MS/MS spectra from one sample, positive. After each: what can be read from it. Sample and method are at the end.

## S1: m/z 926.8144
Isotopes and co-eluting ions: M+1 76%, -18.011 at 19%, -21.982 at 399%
67.0540	0.37 [C5H7+]
81.0696	0.49 [C6H9+]
95.0850	0.45 [C7H11+]
109.1011	0.39 [C8H13+]
131.0849	0.33 [C10H11+]
133.1006	0.35 [C10H13+]
203.1787	0.46 [C15H23+]
339.2876	0.35 [C21H39O3+]
341.3046	0.37 [C21H41O3+]
605.5490	1.00 [C39H73O4+]
Annotation?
Likely formula C59H104O6 ([M+NH4]+, ion C59H108NO6+). Elutes at 1562 s. Energy setting: 30.

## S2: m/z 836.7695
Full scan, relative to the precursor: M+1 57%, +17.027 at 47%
71.0853	0.58 [C5H11+]
81.0696	0.59 [C6H9+]
83.0853	0.44 [C6H11+]
85.1010	0.37 [C6H13+]
95.0853	0.83 [C7H11+]
97.1010	0.35 [C7H13+]
109.1010	0.42 [C8H13+]
549.4839	0.51
563.5001	1.00
565.5167	0.61 [C36H69O4+]
Which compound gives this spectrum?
Lipid: TG 49:1 (C52H98O6, [M+NH4]+). Elutes at 1562 s. Energy setting: 30.

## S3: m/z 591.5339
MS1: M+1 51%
57.0699	0.62 [C4H9+]
67.0542	0.37 [C5H7+]
69.0698	0.51 [C5H9+]
81.0695	0.61 [C6H9+]
83.0851	0.68 [C6H11+]
95.0853	0.95 [C7H11+]
97.1010	0.42 [C7H13+]
109.1010	0.58 [C8H13+]
123.1165	0.35 [C9H15+]
591.5341	1.00 [precursor]
Best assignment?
Ion formula C38H71O4+; adduct and structure open. Elutes at 1563 s. Energy setting: 30.

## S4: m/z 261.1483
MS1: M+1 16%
57.0700	0.17 [C4H9+]
65.0385	0.02
71.0854	0.15 [C5H11+]
121.0280	0.04 [C7H5O2+]
129.0534	0.01
149.0230	1.00 [C8H5O3+]
167.0336	0.02
What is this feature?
Ion formula C16H21O3+; adduct and structure open. Elutes at 1563 s. Energy setting: 30.

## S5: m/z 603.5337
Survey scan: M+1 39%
55.0544	0.51 [C4H7+]
67.0542	0.48 [C5H7+]
69.0698	0.81 [C5H9+]
81.0696	0.86 [C6H9+]
83.0855	0.80 [C6H11+]
95.0854	1.00 [C7H11+]
97.1011	0.58 [C7H13+]
121.1007	0.49 [C9H13+]
135.1162	0.42 [C10H15+]
603.5322	0.93 [precursor]
Annotation?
Ion formula C39H71O4+; adduct and structure open. Elutes at 1564 s. Energy setting: 30.

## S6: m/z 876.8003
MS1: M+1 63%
69.0699	0.28 [C5H9+]
81.0696	0.36 [C6H9+]
83.0852	0.37 [C6H11+]
95.0852	0.54 [C7H11+]
97.1010	0.28 [C7H13+]
109.1009	0.29 [C8H13+]
577.5197	1.00
589.5176	0.37 [C38H69O4+]
591.5319	0.30 [C38H71O4+]
603.5332	0.36 [C39H71O4+]
Identity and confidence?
triacylglycerol; TG 52:2; C55H102O6; [M+NH4]+. Elutes at 1564 s. Energy setting: 30.

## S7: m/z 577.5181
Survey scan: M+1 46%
57.0700	0.70 [C4H9+]
67.0540	0.41 [C5H7+]
69.0699	0.50 [C5H9+]
71.0853	0.53 [C5H11+]
81.0696	0.65 [C6H9+]
83.0853	0.72 [C6H11+]
95.0853	1.00 [C7H11+]
97.1011	0.49 [C7H13+]
109.1010	0.60 [C8H13+]
577.5193	0.99 [precursor]
Identity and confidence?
Ion formula C37H69O4+; adduct and structure open. Elutes at 1564 s. Energy setting: 30.

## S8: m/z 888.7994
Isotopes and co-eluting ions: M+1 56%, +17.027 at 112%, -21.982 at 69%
67.0540	0.49 [C5H7+]
71.0853	0.35 [C5H11+]
81.0696	0.60 [C6H9+]
83.0852	0.37 [C6H11+]
95.0853	1.00 [C7H11+]
97.1010	0.47 [C7H13+]
109.1011	0.51 [C8H13+]
121.1011	0.42 [C9H13+]
589.5163	0.51 [C38H69O4+]
591.5294	0.45
Identity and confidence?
Level 3: TG 53:3 | C56H102O6 | [M+NH4]+. Elutes at 1564 s. Energy setting: 30.

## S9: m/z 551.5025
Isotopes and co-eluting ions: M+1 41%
57.0700	1.00 [C4H9+]
69.0699	0.29 [C5H9+]
71.0854	0.81 [C5H11+]
81.0697	0.55 [C6H9+]
83.0853	0.43 [C6H11+]
85.1011	0.46 [C6H13+]
95.0853	0.85 [C7H11+]
97.1011	0.31 [C7H13+]
109.1011	0.41 [C8H13+]
551.5035	0.81 [precursor]
Identity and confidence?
Ion formula C35H67O4+; adduct and structure open. Class: Glycerolipids. Elutes at 1565 s. Energy setting: 30.

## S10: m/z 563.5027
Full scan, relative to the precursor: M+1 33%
57.0700	0.71 [C4H9+]
67.0540	0.51 [C5H7+]
69.0700	0.55 [C5H9+]
71.0853	0.66 [C5H11+]
81.0697	0.78 [C6H9+]
83.0853	0.60 [C6H11+]
95.0853	1.00 [C7H11+]
97.1011	0.45 [C7H13+]
109.1010	0.51 [C8H13+]
563.4990	0.91 [precursor]
Annotation?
Ion formula C36H67O4+; adduct and structure open. Elutes at 1565 s. Energy setting: 30.

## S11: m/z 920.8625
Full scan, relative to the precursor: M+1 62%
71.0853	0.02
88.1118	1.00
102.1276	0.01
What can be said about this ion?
Ion formula C58H114NO6+; adduct and structure open. Elutes at 1567 s. Energy setting: 30.

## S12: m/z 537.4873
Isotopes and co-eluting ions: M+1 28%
57.0700	1.00 [C4H9+]
69.0698	0.18 [C5H9+]
71.0854	0.84 [C5H11+]
81.0697	0.33 [C6H9+]
83.0853	0.25 [C6H11+]
85.1008	0.48 [C6H13+]
95.0854	0.53 [C7H11+]
109.1010	0.21 [C8H13+]
282.2788	0.21
537.4884	0.50 [precursor]
Annotation?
Ion formula probably C34H65O4+. Elutes at 1567 s. Energy setting: 30.

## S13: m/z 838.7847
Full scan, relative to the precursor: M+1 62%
71.0854	0.19 [C5H11+]
81.0696	0.26 [C6H9+]
83.0853	0.24 [C6H11+]
85.1011	0.14 [C6H13+]
95.0853	0.41 [C7H11+]
97.1010	0.19 [C7H13+]
109.1010	0.29 [C8H13+]
123.1165	0.13 [C9H15+]
551.5032	0.75 [C35H67O4+]
565.5169	1.00 [C36H69O4+]
Annotation?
Level 3: TG 49:0 | C52H100O6 | [M+NH4]+. Elutes at 1569 s. Energy setting: 30.

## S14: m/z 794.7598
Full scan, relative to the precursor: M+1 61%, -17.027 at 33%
57.0336	0.28 [C3H5O+]
57.0700	0.96 [C4H9+]
69.0696	0.25 [C5H9+]
71.0853	1.00 [C5H11+]
81.0696	0.30 [C6H9+]
83.0855	0.25 [C6H11+]
85.1010	0.71 [C6H13+]
95.0849	0.25 [C7H11+]
97.1011	0.23 [C7H13+]
682.8710	0.21
What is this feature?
Likely formula C50H96O5 ([M+NH4]+, ion C50H100NO5+). Elutes at 1570 s. Energy setting: 30.

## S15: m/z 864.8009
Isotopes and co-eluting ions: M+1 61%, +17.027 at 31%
69.0698	0.27 [C5H9+]
71.0853	0.24 [C5H11+]
81.0696	0.43 [C6H9+]
83.0852	0.42 [C6H11+]
95.0853	0.63 [C7H11+]
97.1010	0.34 [C7H13+]
109.1009	0.40 [C8H13+]
565.5165	0.62 [C36H69O4+]
577.5193	1.00 [C37H69O4+]
591.5323	0.63 [C38H71O4+]
Which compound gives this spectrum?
Lipid: TG 51:1 (C54H102O6, [M+NH4]+). Elutes at 1571 s. Energy setting: 30.

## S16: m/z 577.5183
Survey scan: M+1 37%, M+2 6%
57.0700	0.87 [C4H9+]
67.0540	0.40 [C5H7+]
69.0698	0.60 [C5H9+]
71.0854	0.63 [C5H11+]
81.0696	0.75 [C6H9+]
83.0853	0.67 [C6H11+]
95.0853	1.00 [C7H11+]
97.1010	0.48 [C7H13+]
109.1009	0.53 [C8H13+]
577.5183	0.93 [precursor]
Identity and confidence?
Ion formula C37H69O4+; adduct and structure open. Class: Glycerolipids. Elutes at 1571 s. Energy setting: 30.

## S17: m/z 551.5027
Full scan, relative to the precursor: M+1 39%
57.0700	1.00 [C4H9+]
69.0699	0.27 [C5H9+]
71.0853	0.82 [C5H11+]
81.0696	0.49 [C6H9+]
83.0853	0.47 [C6H11+]
85.1010	0.52 [C6H13+]
95.0853	0.72 [C7H11+]
97.1011	0.23 [C7H13+]
109.1010	0.42 [C8H13+]
551.5020	0.83 [precursor]
Annotation?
Ion formula C35H67O4+; adduct and structure open. Elutes at 1572 s. Energy setting: 30.

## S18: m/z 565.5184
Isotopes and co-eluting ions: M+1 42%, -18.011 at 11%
57.0700	0.92 [C4H9+]
71.0854	0.86 [C5H11+]
81.0696	0.73 [C6H9+]
83.0855	0.55 [C6H11+]
85.1011	0.59 [C6H13+]
92.0109	0.60
95.0853	0.91 [C7H11+]
109.1011	0.71 [C8H13+]
310.3087	0.42
565.5182	1.00 [precursor]
Annotation?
Ion formula probably C36H69O4+. Elutes at 1572 s. Energy setting: 30.

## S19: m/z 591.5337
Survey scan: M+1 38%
57.0699	0.87 [C4H9+]
69.0698	0.53 [C5H9+]
71.0855	0.49 [C5H11+]
81.0696	0.69 [C6H9+]
83.0853	0.53 [C6H11+]
92.0088	0.91
95.0849	1.00 [C7H11+]
97.1010	0.47 [C7H13+]
109.1011	0.44 [C8H13+]
591.5309	0.88 [precursor]
What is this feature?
Likely formula C38H72O5 ([M+H-H2O]+, ion C38H71O4+). Class: Glycerolipids. Elutes at 1573 s. Energy setting: 30.

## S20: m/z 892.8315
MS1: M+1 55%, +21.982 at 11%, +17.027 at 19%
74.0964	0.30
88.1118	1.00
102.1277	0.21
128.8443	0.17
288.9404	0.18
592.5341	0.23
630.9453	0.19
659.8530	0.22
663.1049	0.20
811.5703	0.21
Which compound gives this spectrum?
Ion formula C56H110NO6+; adduct and structure open. Elutes at 1573 s. Energy setting: 30.

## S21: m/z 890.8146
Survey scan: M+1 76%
69.0698	0.26 [C5H9+]
81.0696	0.38 [C6H9+]
83.0852	0.36 [C6H11+]
88.1119	0.24
92.0107	0.30
95.0853	0.42 [C7H11+]
97.1010	0.27 [C7H13+]
109.1011	0.24 [C8H13+]
591.5320	1.00 [C38H71O4+]
603.5344	0.45 [C39H71O4+]
Which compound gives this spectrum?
Ion formula C56H108NO6+; adduct and structure open. Class: Glycerolipids. Elutes at 1574 s. Energy setting: 30.

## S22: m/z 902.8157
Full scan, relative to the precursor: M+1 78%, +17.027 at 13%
67.0540	0.22 [C5H7+]
69.0699	0.27 [C5H9+]
81.0696	0.36 [C6H9+]
83.0854	0.28 [C6H11+]
95.0853	0.42 [C7H11+]
97.1010	0.23 [C7H13+]
109.1008	0.21 [C8H13+]
121.1010	0.21 [C9H13+]
135.1166	0.19 [C10H15+]
603.5340	1.00 [C39H71O4+]
What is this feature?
[M+NH4]+ of TG 54:3, C57H104O6 (rule-based lipid annotation). Elutes at 1575 s. Energy setting: 30.

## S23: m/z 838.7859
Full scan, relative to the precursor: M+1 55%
71.0853	0.33 [C5H11+]
81.0696	0.33 [C6H9+]
83.0852	0.28 [C6H11+]
85.1010	0.19 [C6H13+]
95.0853	0.56 [C7H11+]
97.1010	0.21 [C7H13+]
109.1009	0.35 [C8H13+]
123.1164	0.16 [C9H15+]
551.5031	0.89 [C35H67O4+]
565.5167	1.00 [C36H69O4+]
Identity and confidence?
[M+NH4]+ of TG 49:0, C52H100O6 (rule-based lipid annotation). Elutes at 1576 s. Energy setting: 30.

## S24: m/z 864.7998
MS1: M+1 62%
69.0699	0.24 [C5H9+]
71.0853	0.20 [C5H11+]
81.0696	0.32 [C6H9+]
83.0853	0.32 [C6H11+]
95.0853	0.48 [C7H11+]
97.1010	0.28 [C7H13+]
109.1009	0.31 [C8H13+]
565.5170	0.47 [C36H69O4+]
577.5198	1.00
591.5323	0.58 [C38H71O4+]
Annotation?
triacylglycerol; TG 51:1; C54H102O6; [M+NH4]+. Elutes at 1577 s. Energy setting: 30.

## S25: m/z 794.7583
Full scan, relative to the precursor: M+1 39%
57.0336	0.22 [C3H5O+]
57.0700	0.75 [C4H9+]
69.0699	0.26 [C5H9+]
71.0852	1.00 [C5H11+]
83.0853	0.31 [C6H11+]
85.1011	0.67 [C6H13+]
92.0082	0.20
97.1007	0.19 [C7H13+]
523.5060	0.19 [C34H67O3+]
705.6429	0.18
Annotation?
Likely formula C50H96O5 ([M+NH4]+, ion C50H100NO5+). Class: Glycerolipids. Elutes at 1578 s. Energy setting: 30.

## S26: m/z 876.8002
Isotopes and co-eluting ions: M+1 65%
69.0697	0.28 [C5H9+]
81.0697	0.38 [C6H9+]
83.0854	0.38 [C6H11+]
95.0854	0.45 [C7H11+]
97.1011	0.26 [C7H13+]
109.1007	0.29 [C8H13+]
575.4987	0.33
577.5190	1.00 [C37H69O4+]
603.5334	0.39 [C39H71O4+]
605.5488	0.34 [C39H73O4+]
What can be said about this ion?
Level 3: TG 52:2 | C55H102O6 | [M+NH4]+. Elutes at 1578 s. Energy setting: 30.

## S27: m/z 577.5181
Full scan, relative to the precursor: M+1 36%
57.0700	0.86 [C4H9+]
67.0542	0.44 [C5H7+]
69.0698	0.56 [C5H9+]
71.0854	0.60 [C5H11+]
81.0696	0.73 [C6H9+]
83.0852	0.73 [C6H11+]
95.0853	1.00 [C7H11+]
97.1010	0.45 [C7H13+]
109.1009	0.50 [C8H13+]
577.5198	1.00 [precursor]
Identity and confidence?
Ion formula C37H69O4+; adduct and structure open. Class: Glycerolipids. Elutes at 1578 s. Energy setting: 30.

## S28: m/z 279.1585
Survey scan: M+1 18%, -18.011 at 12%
57.0700	0.05 [C4H9+]
71.0854	0.06 [C5H11+]
149.0230	1.00 [C8H5O3+]
167.0336	0.04
209.0798	0.01
What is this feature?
Ion formula C16H23O4+; adduct and structure open. Elutes at 1579 s. Energy setting: 30.

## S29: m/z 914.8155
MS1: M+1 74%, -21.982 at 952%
67.0540	0.40 [C5H7+]
81.0696	0.45 [C6H9+]
83.0854	0.37 [C6H11+]
91.0540	0.28 [C7H7+]
95.0856	0.54 [C7H11+]
97.1011	0.32 [C7H13+]
119.0851	0.32 [C9H11+]
133.1011	0.34 [C10H13+]
203.1789	0.46 [C15H23+]
593.5502	1.00 [C38H73O4+]
What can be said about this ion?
Ion formula C58H108NO6+; adduct and structure open. Class: Glycerolipids. Elutes at 1580 s. Energy setting: 30.

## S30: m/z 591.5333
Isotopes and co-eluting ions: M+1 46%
57.0699	0.60 [C4H9+]
67.0541	0.48 [C5H7+]
69.0698	0.46 [C5H9+]
71.0853	0.48 [C5H11+]
81.0695	0.76 [C6H9+]
83.0853	0.76 [C6H11+]
95.0853	0.77 [C7H11+]
97.1011	0.52 [C7H13+]
109.1010	0.44 [C8H13+]
591.5333	1.00 [precursor]
Best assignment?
Ion formula C38H71O4+; adduct and structure open. Elutes at 1580 s. Energy setting: 30.

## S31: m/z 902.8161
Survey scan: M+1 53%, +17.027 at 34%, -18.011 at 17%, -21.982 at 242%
67.0540	0.42 [C5H7+]
69.0699	0.40 [C5H9+]
81.0696	0.80 [C6H9+]
83.0853	0.46 [C6H11+]
95.0854	0.77 [C7H11+]
97.1010	0.37 [C7H13+]
109.1011	0.51 [C8H13+]
121.1010	0.48 [C9H13+]
577.5201	0.41
603.5337	1.00 [C39H71O4+]
What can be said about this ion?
Likely formula C57H104O6 ([M+NH4]+, ion C57H108NO6+). Elutes at 1581 s. Energy setting: 30.

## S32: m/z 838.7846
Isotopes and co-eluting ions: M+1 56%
69.0698	0.14 [C5H9+]
71.0853	0.29 [C5H11+]
81.0696	0.28 [C6H9+]
83.0853	0.25 [C6H11+]
85.1010	0.19 [C6H13+]
95.0853	0.38 [C7H11+]
97.1010	0.16 [C7H13+]
109.1010	0.25 [C8H13+]
551.5029	0.71 [C35H67O4+]
565.5165	1.00 [C36H69O4+]
Annotation?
[M+NH4]+ of TG 49:0, C52H100O6 (rule-based lipid annotation). Elutes at 1583 s. Energy setting: 30.

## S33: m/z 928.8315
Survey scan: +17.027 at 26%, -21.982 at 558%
67.0545	0.45 [C5H7+]
80.9476	0.93
81.0696	0.71 [C6H9+]
92.0100	0.43
95.0856	1.00 [C7H11+]
97.1011	0.49 [C7H13+]
107.0851	0.41 [C8H11+]
121.1016	0.60 [C9H13+]
577.5129	0.78
655.5643	0.61 [C43H75O4+]
Which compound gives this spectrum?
Likely formula C59H106O6 ([M+NH4]+, ion C59H110NO6+). Class: Glycerolipids. Elutes at 1584 s. Energy setting: 30.

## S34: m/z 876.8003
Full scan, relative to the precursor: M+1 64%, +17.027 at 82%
71.0854	0.40 [C5H11+]
81.0697	0.52 [C6H9+]
83.0853	0.33 [C6H11+]
95.0854	0.64 [C7H11+]
97.1011	0.29 [C7H13+]
109.1007	0.43 [C8H13+]
121.1006	0.30 [C9H13+]
575.5001	0.37
577.5184	1.00 [C37H69O4+]
603.5341	0.50 [C39H71O4+]
What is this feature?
[M+NH4]+ of TG 52:2, C55H102O6 (rule-based lipid annotation). Elutes at 1585 s. Energy setting: 30.

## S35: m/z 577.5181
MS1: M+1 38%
57.0700	0.87 [C4H9+]
67.0541	0.53 [C5H7+]
69.0699	0.69 [C5H9+]
71.0853	0.67 [C5H11+]
81.0696	0.63 [C6H9+]
83.0852	0.75 [C6H11+]
95.0853	0.95 [C7H11+]
97.1010	0.49 [C7H13+]
109.1009	0.53 [C8H13+]
577.5182	1.00 [precursor]
What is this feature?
Ion formula C37H69O4+; adduct and structure open. Class: Glycerolipids. Elutes at 1585 s. Energy setting: 30.

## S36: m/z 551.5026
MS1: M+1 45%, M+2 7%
57.0700	1.00 [C4H9+]
67.0540	0.19 [C5H7+]
71.0853	0.78 [C5H11+]
81.0696	0.42 [C6H9+]
83.0853	0.31 [C6H11+]
85.1011	0.57 [C6H13+]
95.0853	0.66 [C7H11+]
97.1010	0.19 [C7H13+]
109.1009	0.38 [C8H13+]
551.5023	0.83 [precursor]
Annotation?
Ion formula C35H67O4+; adduct and structure open. Elutes at 1586 s. Energy setting: 30.

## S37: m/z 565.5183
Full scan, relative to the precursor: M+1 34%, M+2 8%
57.0700	0.98 [C4H9+]
71.0853	0.77 [C5H11+]
81.0696	0.63 [C6H9+]
83.0854	0.56 [C6H11+]
85.1008	0.60 [C6H13+]
92.0108	0.42
95.0854	0.98 [C7H11+]
97.1008	0.37 [C7H13+]
109.1006	0.53 [C8H13+]
565.5203	1.00 [precursor]
Annotation?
Ion formula C36H69O4+; adduct and structure open. Class: Glycerolipids. Elutes at 1586 s. Energy setting: 30.

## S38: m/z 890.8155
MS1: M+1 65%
67.0542	0.19 [C5H7+]
69.0699	0.23 [C5H9+]
81.0697	0.33 [C6H9+]
83.0852	0.24 [C6H11+]
95.0853	0.47 [C7H11+]
97.1010	0.24 [C7H13+]
109.1010	0.25 [C8H13+]
135.1165	0.15 [C10H15+]
591.5324	1.00 [C38H71O4+]
603.5332	0.45 [C39H71O4+]
What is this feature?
[M+NH4]+ of TG 53:2, C56H104O6 (rule-based lipid annotation). Elutes at 1587 s. Energy setting: 30.

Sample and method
Sample origin: Mus musculus
MS platform: Thermo Q Exactive Orbitrap
Material: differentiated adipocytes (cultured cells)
Strain: 3T3-L1
Dose: 100 uM
Treatment: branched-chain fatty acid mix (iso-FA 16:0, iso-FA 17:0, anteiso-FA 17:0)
Genotype: wild type
Time: 96 h
Dataset: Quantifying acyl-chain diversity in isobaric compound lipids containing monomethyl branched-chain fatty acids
